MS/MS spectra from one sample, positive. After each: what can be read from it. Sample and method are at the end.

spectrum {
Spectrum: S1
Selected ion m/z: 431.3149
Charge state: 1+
#1 97.064 = 2527 C6H9O+
#2 109.064 = 1754 C7H9O+
#3 121.100 = 1699 C9H13+
#4 133.099 = 1119
#5 145.098 = 1277
#6 147.115 = 1652
#7 157.100 = 3113 C12H13+
#8 159.115 = 1835
#9 173.132 = 2749 C13H17+
#10 175.110 = 1547 C12H15O+
#11 253.194 = 7881 C19H25+
#12 254.198 = 1136
#13 269.189 = 2896 C19H25O+
#14 271.203 = 10000 C19H27O+
#15 272.209 = 1492
#16 353.246 = 1675
#17 413.301 = 1731
#18 429.298 = 2727
}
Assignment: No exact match. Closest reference: diosgenin, CC1CCC2(OC1)OC1CC3C4CC=C5CC(O)CCC5(C)C4CCC3(C)C1C2C ([M+H]+ 415.3207), shifted by +15.9949 (+O). Ion C27H43O4+, neutral C27H42O4. The link is tentative. Elutes at 5.0 min.

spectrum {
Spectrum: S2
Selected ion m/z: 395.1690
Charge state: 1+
#1 143.084 = 1104 C11H11+
#2 145.098 = 970
#3 157.099 = 2289
#4 173.131 = 894
#5 183.115 = 2169 C14H15+
#6 185.131 = 2115 C14H17+
#7 201.125 = 1758 C14H17O+
#8 211.110 = 3914 C15H15O+
#9 213.126 = 2981 C15H17O+
#10 229.122 = 4785 C15H17O2+
#11 230.125 = 856
#12 231.101 = 881 C14H15O3+
#13 239.105 = 2666
#14 241.121 = 2194 C16H17O2+
#15 257.116 = 10000 C16H17O3+
#16 258.119 = 1938
#17 285.111 = 2186 C17H17O4+
#18 303.121 = 980 C17H19O5+ loss of C3H8O3
}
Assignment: Ion C20H27O8+, likely [M+H]+ of C20H26O8; structure open. Likely class: Prenol lipids. Elutes at 3.6 min.
Possible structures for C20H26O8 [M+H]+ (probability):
  C=C1CC2OC(=O)C(C)C2C(CC(=O)O)(C(=O)OC)C1CCC(C)=CC(=O)O 13%
  pseudolaric acid B3, COC(=O)C1=CCC23CCC(C(C)(CCC(=O)O)OC2=O)C3(OC(C)=O)CC1 11%
  something else 76%

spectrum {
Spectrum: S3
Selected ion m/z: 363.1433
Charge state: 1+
#1 143.084 = 2952 C11H11+
#2 145.100 = 2949 C11H13+
#3 155.084 = 3125
#4 157.100 = 4519 C12H13+
#5 173.094 = 2209 C12H13O+
#6 175.039 = 2190 C10H7O3+
#7 183.116 = 5674 C14H15+
#8 185.131 = 4148 C14H17+
#9 201.127 = 2382 C14H17O+
#10 211.110 = 6240 C15H15O+
#11 213.126 = 5933 C15H17O+
#12 229.121 = 7544 C15H17O2+
#13 231.136 = 2262 C15H19O2+
#14 239.105 = 4348 C16H15O2+
#15 241.121 = 2729 C16H17O2+
#16 257.116 = 10000 C16H17O3+
#17 258.120 = 2166
#18 285.111 = 2622 C17H17O4+ loss of C2H6O3
}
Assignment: Ion C19H23O7+, likely [M+H]+ of C19H22O7; structure open. Elutes at 3.9 min.

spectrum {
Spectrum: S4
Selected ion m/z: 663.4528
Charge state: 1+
#1 193.080 = 442
#2 195.097 = 462
#3 197.081 = 407
#4 255.119 = 419
#5 383.139 = 781 C22H24O4P+
#6 439.202 = 3179 C26H32O4P+
#7 440.209 = 909
#8 495.264 = 10000 C30H40O4P+
#9 496.268 = 2727
#10 497.271 = 566
#11 551.327 = 5269 C34H48O4P+
#12 552.331 = 2152
#13 553.340 = 498 C34H50O4P+
#14 607.387 = 2944 C38H56O4P+ loss of C4H8
#15 608.396 = 1401
#16 663.455 = 1256 precursor
}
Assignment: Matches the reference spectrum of Tris(2,4-di-tert-butylphenyl)phosphate. Formula C42H63O4P, ion [M+H]+, structure CC(C)(C)c1ccc(OP(=O)(Oc2ccc(C(C)(C)C)cc2C(C)(C)C)Oc2ccc(C(C)(C)C)cc2C(C)(C)C)c(C(C)(C)C)c1. Isomers are not excluded. Belongs to Organic phosphoric acids and derivatives. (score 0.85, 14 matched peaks). Elutes at 8.6 min.

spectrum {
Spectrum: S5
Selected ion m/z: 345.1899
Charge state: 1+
#1 101.022 = 2417 C4H5O3+
#2 111.042 = 6133
#3 119.084 = 2139 C9H11+
#4 121.100 = 2332 C9H13+
#5 133.101 = 2484 C10H13+
#6 161.059 = 2083 C10H9O2+
#7 175.073 = 2666
#8 175.146 = 4370
#9 189.088 = 2094
#10 189.163 = 3452 C14H21+
#11 199.147 = 2876 C15H19+
#12 203.141 = 2842
#13 217.158 = 5527 C15H21O+
#14 227.146 = 3005
#15 235.168 = 10000 C15H23O2+
#16 240.229 = 7124
#17 245.153 = 3650 C16H21O2+
#18 263.164 = 6729 C16H23O3+ loss of CH6O4
}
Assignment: Ion C17H29O7+, likely [M+H]+ of C17H28O7; structure open. Elutes at 4.1 min.
Possible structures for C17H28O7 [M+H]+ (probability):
  3-hydroxytetradec-13-ene-1,3,4-tricarboxylic acid, C=CCCCCCCCCC(C(=O)O)C(O)(CCC(=O)O)C(=O)O 10%
  O=C1CCC(C(=O)O)(C(CCCCCCCCCCO)C(=O)O)O1 6%
  O=C(O)CCCCCCCCCCC(=O)CC(CC(=O)O)C(=O)O (in silico) 3%
  something else 81%

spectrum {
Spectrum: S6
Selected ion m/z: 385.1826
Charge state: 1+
#1 169.009 = 587 C5H6NaO5+
#2 203.140 = 280 C12H20NaO+
#3 295.188 = 2908
#4 296.190 = 485
#5 311.157 = 306
#6 323.183 = 1171 C16H28NaO5+ loss of CH2O3
#7 339.175 = 278 C16H28NaO6+ loss of CH2O2
#8 367.172 = 6138 C17H28NaO7+ loss of H2O
#9 368.174 = 1073
#10 369.180 = 267
#11 385.183 = 10000 precursor
}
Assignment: Ion C17H30NaO8+, likely [M+Na]+ of C17H30O8; structure open. Elutes at 3.4 min.

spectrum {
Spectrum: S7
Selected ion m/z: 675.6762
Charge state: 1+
#1 83.084 = 450 C6H11+
#2 97.100 = 831 C7H13+
#3 111.116 = 573 C8H15+
#4 121.100 = 551 C9H13+
#5 123.040 = 420
#6 128.106 = 605 C7H14NO+
#7 135.115 = 846 C10H15+
#8 142.120 = 430
#9 149.131 = 528 C11H17+
#10 163.147 = 474 C12H19+
#11 170.153 = 425 C10H20NO+
#12 303.304 = 1522 C22H39+
#13 321.314 = 2522 C22H41O+
#14 322.317 = 578
#15 338.341 = 10000 C22H44NO+
#16 339.345 = 2106
}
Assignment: Ion formula C44H87N2O2+; adduct and structure open. Likely class: Fatty Acyls. Elutes at 6.8 min.

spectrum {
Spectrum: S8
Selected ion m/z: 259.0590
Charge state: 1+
#1 143.047 = 498
#2 161.058 = 2256 C10H9O2+ loss of C4H2O3
#3 171.042 = 412
#4 175.074 = 748 C11H11O2+ loss of C3O3
#5 185.059 = 860 C12H9O2+ loss of C2H2O3
#6 191.069 = 404
#7 203.069 = 497 C12H11O3+ loss of C2O2
#8 217.048 = 10000 C12H9O4+ loss of C2H2O
#9 218.052 = 1180
#10 259.060 = 2352 precursor
}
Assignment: Ion C14H11O5+, likely [M+H]+ of C14H10O5; structure open. Elutes at 3.4 min.
Possible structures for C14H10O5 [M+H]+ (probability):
  8,10-dihydroxy-5-methylbenzo[h]chromene-2,4-dione, Cc1cc2cc(O)cc(O)c2c2c1C(=O)CC(=O)O2 30%
  something else 70%

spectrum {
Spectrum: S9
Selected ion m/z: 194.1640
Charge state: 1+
#1 94.065 = 494 C6H8N+
#2 95.060 = 595 C5H7N2+ loss of C6H13N
#3 111.090 = 6528 C6H11N2+ loss of C5H9N
#4 125.106 = 8066 C7H13N2+ loss of C4H7N
#5 126.114 = 10000
#6 127.116 = 626
#7 194.165 = 2473 precursor
}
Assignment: Ion formula C11H20N3+; adduct and structure open. Elutes at 1.4 min.

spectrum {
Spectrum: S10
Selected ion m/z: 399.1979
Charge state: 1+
#1 183.025 = 1541 C6H8NaO5+
#2 209.078 = 660
#3 213.124 = 501
#4 229.120 = 449 C15H17O2+
#5 257.116 = 786 C16H17O3+
#6 258.118 = 481
#7 259.127 = 710
#8 309.203 = 10000
#9 310.204 = 1321
#10 337.198 = 5981 C17H30NaO5+ loss of CH2O3
#11 338.199 = 1148
#12 353.197 = 461
#13 363.176 = 402
#14 367.172 = 2751 C17H28NaO7+ loss of CH4O
#15 368.173 = 483
#16 381.187 = 2168 C18H30NaO7+ loss of H2O
#17 382.189 = 461
#18 399.198 = 9102 precursor
}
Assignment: Ion C18H32NaO8+, likely [M+Na]+ of C18H32O8; structure open. Elutes at 3.6 min.

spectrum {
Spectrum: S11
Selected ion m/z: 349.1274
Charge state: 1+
#1 131.085 = 5298 C10H11+
#2 142.076 = 3601
#3 143.083 = 5869
#4 145.100 = 9683 C11H13+
#5 157.100 = 9478 C12H13+
#6 171.080 = 4873 C12H11O+
#7 173.094 = 4373
#8 175.037 = 4915
#9 183.115 = 4417 C14H15+
#10 185.132 = 4529 C14H17+
#11 201.126 = 5386 C14H17O+
#12 211.110 = 7969 C15H15O+
#13 213.127 = 6890 C15H17O+
#14 229.120 = 7510 C15H17O2+
#15 231.136 = 4431 C15H19O2+
#16 239.106 = 5078 C16H15O2+
#17 257.115 = 10000 C16H17O3+ loss of C2H4O4
#18 285.112 = 5068 C17H17O4+ loss of CH2O2 + H2O
}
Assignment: Ion C18H21O7+, likely [M+H]+ of C18H20O7; structure open. Elutes at 3.6 min.

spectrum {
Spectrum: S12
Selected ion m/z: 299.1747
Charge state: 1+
#1 130.063 = 312
#2 154.064 = 1008 C11H8N+
#3 156.081 = 348 C11H10N+
#4 167.071 = 489
#5 168.079 = 1320 C12H10N+
#6 181.086 = 316
#7 182.097 = 482 C13H12N+
#8 183.090 = 719 C12H11N2+
#9 192.079 = 312
#10 193.089 = 1616
#11 196.110 = 969
#12 197.122 = 280
#13 198.127 = 792 C14H16N+
#14 208.112 = 4121 C15H14N+ loss of C3H9NO2
#15 209.113 = 605
#16 239.153 = 2041 C16H19N2+ loss of C2H4O2
#17 240.156 = 339
#18 299.174 = 10000 precursor
}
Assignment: Level 3: C18H22N2O2 | [M+H]+ | Roquefortine A or isomer | c12c[nH]c3cccc(c13)C1C(OC(C)=O)C(C)CN(C)C1C2. Elutes at 2.7 min.

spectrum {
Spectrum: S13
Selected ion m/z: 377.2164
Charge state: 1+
#1 111.043 = 2126 C6H7O2+
#2 115.037 = 6211
#3 133.100 = 1392 C10H13+
#4 157.100 = 1407 C12H13+
#5 165.089 = 1957
#6 175.146 = 1820
#7 189.163 = 3083 C14H21+
#8 199.148 = 1996 C15H19+
#9 207.173 = 3513 C14H23O+
#10 217.157 = 4175 C15H21O+
#11 235.168 = 9653 C15H23O2+
#12 236.172 = 1436
#13 245.152 = 2996 C16H21O2+
#14 253.178 = 10000 C15H25O3+
#15 254.183 = 1959
#16 257.116 = 2505
#17 263.163 = 5439 C16H23O3+
#18 281.173 = 4653 C16H25O4+ loss of C2H8O4
}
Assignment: Ion C18H33O8+, likely [M+H]+ of C18H32O8; structure open. Another ion of the same compound would help confirm this. Elutes at 3.6 min.

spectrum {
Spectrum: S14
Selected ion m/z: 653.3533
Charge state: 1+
#1 111.043 = 1065 C6H7O2+
#2 175.147 = 1420 C13H19+
#3 189.090 = 977 C12H13O2+
#4 199.147 = 1381 C15H19+
#5 217.157 = 3257 C15H21O+
#6 235.168 = 10000 C15H23O2+
#7 236.171 = 1647
#8 245.152 = 7344 C16H21O2+
#9 246.156 = 1392
#10 253.179 = 1825 C15H25O3+
#11 263.163 = 9028 C16H23O3+
#12 264.166 = 1686
#13 273.147 = 3184 C17H21O3+
#14 281.174 = 2373 C16H25O4+
#15 291.158 = 5918 C17H23O4+
#16 292.161 = 958
#17 309.169 = 1616 C17H25O5+
#18 327.180 = 2598 C17H27O6+
}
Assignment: Ion formula C34H53O12+; adduct and structure open. Elutes at 4.1 min.
Possible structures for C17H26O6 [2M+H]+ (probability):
  2-(1-carboxyundec-10-enyl)-5-oxooxolane-2-carboxylic acid, C=CCCCCCCCCC(C(=O)O)C1(C(=O)O)CCC(=O)O1 30%
  CCCCCCC1C=CC(C(C)C(=O)O)C(C(=O)O)C1C(=O)O 7%
  CC1=C(C(=O)O)C(CCCCCCCCCCC(=O)O)OC1=O (in silico) 3%
  something else 60%

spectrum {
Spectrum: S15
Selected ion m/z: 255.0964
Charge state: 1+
#1 119.072 = 2800
#2 130.063 = 2061
#3 131.071 = 4414 C6H11O3+
#4 132.055 = 1375
#5 148.061 = 667 C5H10NO4+
#6 160.060 = 747 C6H10NO4+ loss of C5H5NO
#7 165.065 = 10000 C8H9N2O2+ loss of C3H6O3
#8 166.069 = 621
#9 177.065 = 635 C9H9N2O2+ loss of C2H6O3
#10 195.076 = 1632 C9H11N2O3+ loss of C2H4O2
}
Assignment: Ion formula C11H15N2O5+; adduct and structure open. Likely class: Benzene and substituted derivatives. Elutes at 1.5 min.

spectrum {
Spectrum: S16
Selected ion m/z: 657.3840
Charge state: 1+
#1 191.178 = 638 C14H23+
#2 201.163 = 569 C15H21+
#3 209.189 = 7388 C14H25O+
#4 210.193 = 1135
#5 219.174 = 766 C15H23O+
#6 235.168 = 748 C15H23O2+
#7 237.184 = 5146 C15H25O2+
#8 238.188 = 776
#9 245.153 = 750 C16H21O2+
#10 247.168 = 1536 C16H23O2+
#11 255.195 = 10000 C15H27O3+
#12 256.198 = 1781
#13 263.164 = 715 C16H23O3+
#14 265.179 = 2289 C16H25O3+
#15 275.163 = 692 C17H23O3+
#16 283.190 = 3052 C16H27O4+
#17 293.174 = 1431 C17H25O4+
#18 311.184 = 967 C17H27O5+
}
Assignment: Ion formula C34H57O12+; adduct and structure open. Elutes at 4.4 min.
Possible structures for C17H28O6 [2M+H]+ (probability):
  CCCCCCCCCCC(C(=O)O)C1(C(=O)O)CCC(=O)O1 30%
  2-decyl-2-(5-oxooxolan-2-yl)propanedioic acid, CCCCCCCCCCC(C(=O)O)(C(=O)O)C1CCC(=O)O1 4%
  2,16-dioxoheptadecanedioic acid, O=C(O)C(=O)CCCCCCCCCCCCCC(=O)C(=O)O 3%
  something else 63%

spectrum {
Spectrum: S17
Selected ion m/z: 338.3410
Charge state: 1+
#1 83.084 = 954 C6H11+
#2 97.098 = 1146
#3 111.079 = 1099 C7H11O+
#4 114.092 = 1163 C6H12NO+
#5 121.100 = 1344
#6 123.043 = 1675
#7 142.123 = 1030 C8H16NO+
#8 149.131 = 1006 C11H17+
#9 163.146 = 1053
#10 193.081 = 989
#11 209.078 = 2908
#12 256.263 = 10000 C16H34NO+ loss of C6H10
#13 257.263 = 1501
#14 279.118 = 942
#15 279.158 = 855
#16 303.303 = 901 C22H39+ loss of H2O + NH3
#17 336.270 = 861
#18 338.338 = 2181 precursor
}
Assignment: Ion formula C22H44NO+; adduct and structure open. Elutes at 6.7 min.

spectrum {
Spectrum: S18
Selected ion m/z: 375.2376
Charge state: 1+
#1 93.068 = 1031 C7H9+
#2 101.022 = 3000
#3 109.064 = 556 C7H9O+
#4 109.099 = 616
#5 111.042 = 649
#6 121.101 = 1053 C9H13+
#7 123.114 = 1086
#8 129.053 = 1036
#9 135.112 = 1097
#10 150.052 = 726
#11 153.089 = 605
#12 163.072 = 829
#13 209.074 = 633
#14 209.189 = 3596 C14H25O+
#15 237.183 = 1075 C15H25O2+
#16 255.194 = 3225 C15H27O3+
#17 265.178 = 10000 C16H25O3+
#18 266.184 = 2776
}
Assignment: Ion C19H35O7+, likely [M+H]+ of C19H34O7; structure open. Likely class: Carboxylic acids and derivatives. Elutes at 4.8 min.

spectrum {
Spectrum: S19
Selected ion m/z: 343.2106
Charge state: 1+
#1 109.100 = 1813 C8H13+
#2 111.042 = 2277
#3 115.037 = 4299
#4 121.063 = 1567 C8H9O+
#5 125.021 = 2397
#6 125.057 = 1804
#7 135.041 = 1826
#8 135.079 = 2118 C9H11O+
#9 139.037 = 1736 C7H7O3+
#10 151.074 = 2040 C9H11O2+
#11 163.075 = 1688 C10H11O2+
#12 201.164 = 1787 C15H21+
#13 209.187 = 2512
#14 219.173 = 1641 C15H23O+
#15 247.169 = 1993 C16H23O2+ loss of C2H8O4
#16 257.045 = 1903
#17 265.179 = 10000 C16H25O3+ loss of C2H6O3
#18 326.078 = 1722
}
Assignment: Ion C18H31O6+, likely [M+H]+ of C18H30O6; structure open. Elutes at 4.6 min.

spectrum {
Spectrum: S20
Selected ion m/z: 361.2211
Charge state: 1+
#1 93.069 = 474 C7H9+
#2 95.084 = 706
#3 109.100 = 471
#4 111.042 = 1519
#5 115.038 = 4409 C5H7O3+
#6 135.113 = 485
#7 191.178 = 950 C14H23+
#8 209.189 = 2759 C14H25O+
#9 210.192 = 554
#10 219.172 = 522
#11 237.183 = 1287 C15H25O2+
#12 247.167 = 532
#13 255.194 = 1378 C15H27O3+
#14 265.179 = 10000 C16H25O3+ loss of C2H8O4
#15 266.182 = 1796
#16 297.207 = 503 C17H29O4+ loss of CH2O2 + H2O
}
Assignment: Level 3: C18H32O7 | [M+H]+ | C(=O)(O)C(O)(CCC(=O)OC)C(CCCCCCCCCC)C(=O)O or isomer Chain, branch and double-bond positions are not determined. Elutes at 4.6 min.

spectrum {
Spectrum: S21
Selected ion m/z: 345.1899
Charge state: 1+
#1 95.084 = 2864
#2 105.068 = 3027 C8H9+
#3 109.099 = 2639
#4 111.042 = 4072 C6H7O2+
#5 119.084 = 3435 C9H11+
#6 121.099 = 2487
#7 133.099 = 3616
#8 147.079 = 3301 C10H11O+
#9 161.094 = 3025
#10 175.147 = 7393 C13H19+
#11 189.090 = 3105 C12H13O2+
#12 189.163 = 4009 C14H21+
#13 199.147 = 3584 C15H19+
#14 217.158 = 5957 C15H21O+
#15 235.168 = 10000 C15H23O2+
#16 245.152 = 4753 C16H21O2+
#17 253.178 = 2568 C15H25O3+ loss of C2H4O4
#18 263.164 = 4377 C16H23O3+ loss of CH6O4
}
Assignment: Ion C17H29O7+, likely [M+H]+ of C17H28O7; structure open. Elutes at 3.6 min.
Possible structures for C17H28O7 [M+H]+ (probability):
  3-hydroxytetradec-13-ene-1,3,4-tricarboxylic acid, C=CCCCCCCCCC(C(=O)O)C(O)(CCC(=O)O)C(=O)O 10%
  O=C1CCC(C(=O)O)(C(CCCCCCCCCCO)C(=O)O)O1 6%
  O=C(O)CCCCCCCCCCC(=O)CC(CC(=O)O)C(=O)O (in silico) 3%
  something else 81%

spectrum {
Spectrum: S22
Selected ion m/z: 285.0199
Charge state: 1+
#1 80.048 = 434 C5H6N+
#2 92.049 = 6138 C6H6N+ (*c1ccc(N)cc1)
#3 93.052 = 1109
#4 108.043 = 10000
#5 109.046 = 652
#6 110.058 = 683
#7 120.053 = 560
#8 130.015 = 1042 C4H5ClN3+ (*Nc1ccc(Cl)nn1)
#9 156.010 = 6826 C6H6NO2S+ (*S(=O)(=O)c1ccc(N)cc1)
#10 157.012 = 518
}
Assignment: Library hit: Sulfachloropyridazine; C10H9ClN4O2S; [M+H]+; Nc1ccc(S(=O)(=O)Nc2ccc(Cl)nn2)cc1. Isomers are not excluded. Elutes at 2.8 min.

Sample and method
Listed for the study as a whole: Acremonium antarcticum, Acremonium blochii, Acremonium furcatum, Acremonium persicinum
Mass spectrometer: impact HD
Preparation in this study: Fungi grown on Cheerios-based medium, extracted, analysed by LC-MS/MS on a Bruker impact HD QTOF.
Medium: Cheerios-based medium
Method: LC-MS/MS, Bruker impact HD
Project: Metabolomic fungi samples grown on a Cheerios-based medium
